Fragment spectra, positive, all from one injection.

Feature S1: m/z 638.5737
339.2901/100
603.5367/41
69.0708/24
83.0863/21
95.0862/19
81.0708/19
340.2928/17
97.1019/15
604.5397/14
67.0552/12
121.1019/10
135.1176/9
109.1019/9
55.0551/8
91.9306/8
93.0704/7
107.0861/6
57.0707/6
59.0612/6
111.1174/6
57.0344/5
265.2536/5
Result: Fragments are those of a diacylglycerol. Mass fits DG 18:1_18:1, C39H72O5, as [M+NH4]+. Chain lengths come from the fragments; sn-positions and double-bond positions are open. It comes off at 14.0 min.
Peaks: 55.0551 C4H7+ | 57.0344 C3H5O+ | 57.0707 C4H9+ | 67.0552 C5H7+ | 69.0708 C5H9+ | 81.0708 C6H9+ | 83.0863 C6H11+ | 93.0704 C7H9+ | 95.0862 C7H11+ | 97.1019 C7H13+ | 107.0861 C8H11+ | 109.1019 C8H13+ | 111.1174 C8H15+ | 121.1019 C9H13+ | 135.1176 C10H15+ | 265.2536 C18H33O+ | 339.2901 C21H39O3+ | 603.5367 C39H71O4+ (H2O + NH3 lost)

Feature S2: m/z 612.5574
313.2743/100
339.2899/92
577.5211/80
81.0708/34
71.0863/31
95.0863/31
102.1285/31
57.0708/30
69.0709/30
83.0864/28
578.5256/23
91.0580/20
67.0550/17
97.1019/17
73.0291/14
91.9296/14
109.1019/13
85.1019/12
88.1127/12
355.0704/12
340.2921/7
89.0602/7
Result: The ion is C37H74NO5+. Class: Glycerolipids. It comes off at 14.0 min.
Peaks: 57.0708 C4H9+ | 67.0550 C5H7+ | 69.0709 C5H9+ | 71.0863 C5H11+ | 73.0291 C3H5O2+ | 81.0708 C6H9+ | 83.0864 C6H11+ | 85.1019 C6H13+ | 95.0863 C7H11+ | 97.1019 C7H13+ | 109.1019 C8H13+ | 313.2743 C19H37O3+ | 339.2899 C21H39O3+ | 577.5211 C37H69O4+ (H2O + NH3 lost)

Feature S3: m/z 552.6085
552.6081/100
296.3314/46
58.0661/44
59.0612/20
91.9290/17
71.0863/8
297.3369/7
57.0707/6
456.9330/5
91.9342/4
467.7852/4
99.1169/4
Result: The ion is C37H78NO+. It comes off at 14.0 min.
Peaks: 57.0707 C4H9+ | 58.0661 C3H8N+ | 71.0863 C5H11+ | 99.1169 C7H15+ | 296.3314 C20H42N+ | 552.6081 C37H78NO+ precursor

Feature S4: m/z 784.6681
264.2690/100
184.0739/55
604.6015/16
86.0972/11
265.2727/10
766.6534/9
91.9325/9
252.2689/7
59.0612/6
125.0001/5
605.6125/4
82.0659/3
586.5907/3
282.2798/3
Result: Level 3: HexCer 18:1;O2/22:0 | C46H89NO8 | [M+H]+. Double-bond positions are not determined. It comes off at 14.1 min.
Peaks: 252.2689 C17H34N+ | 264.2690 C18H34N+ | 604.6015 C40H78NO2+ (C6H12O6 lost) | 766.6534 C46H88NO7+ (H2O lost)

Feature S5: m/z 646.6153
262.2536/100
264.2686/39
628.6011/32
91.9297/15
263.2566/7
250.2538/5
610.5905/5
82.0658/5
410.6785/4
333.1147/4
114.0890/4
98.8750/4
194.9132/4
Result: [M+H]+ of Cer 42:3;O2, C42H79NO3. It comes off at 14.1 min.
Peaks: 82.0658 C5H8N+ | 250.2538 C17H32N+ | 262.2536 C18H32N+ | 264.2686 C18H34N+ | 610.5905 C42H76NO+ (2 H2O lost) | 628.6011 C42H78NO2+ (H2O lost)

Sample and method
Organism: Homo sapiens
Acquired on: Q-Exactive
Preparation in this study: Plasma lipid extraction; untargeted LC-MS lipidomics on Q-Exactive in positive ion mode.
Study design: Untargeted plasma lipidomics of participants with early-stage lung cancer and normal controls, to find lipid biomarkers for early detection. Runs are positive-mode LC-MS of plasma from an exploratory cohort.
Material: plasma
Clinical group: early-stage lung cancer
Method: positive mode LC-MS, Q-Exactive
Dataset: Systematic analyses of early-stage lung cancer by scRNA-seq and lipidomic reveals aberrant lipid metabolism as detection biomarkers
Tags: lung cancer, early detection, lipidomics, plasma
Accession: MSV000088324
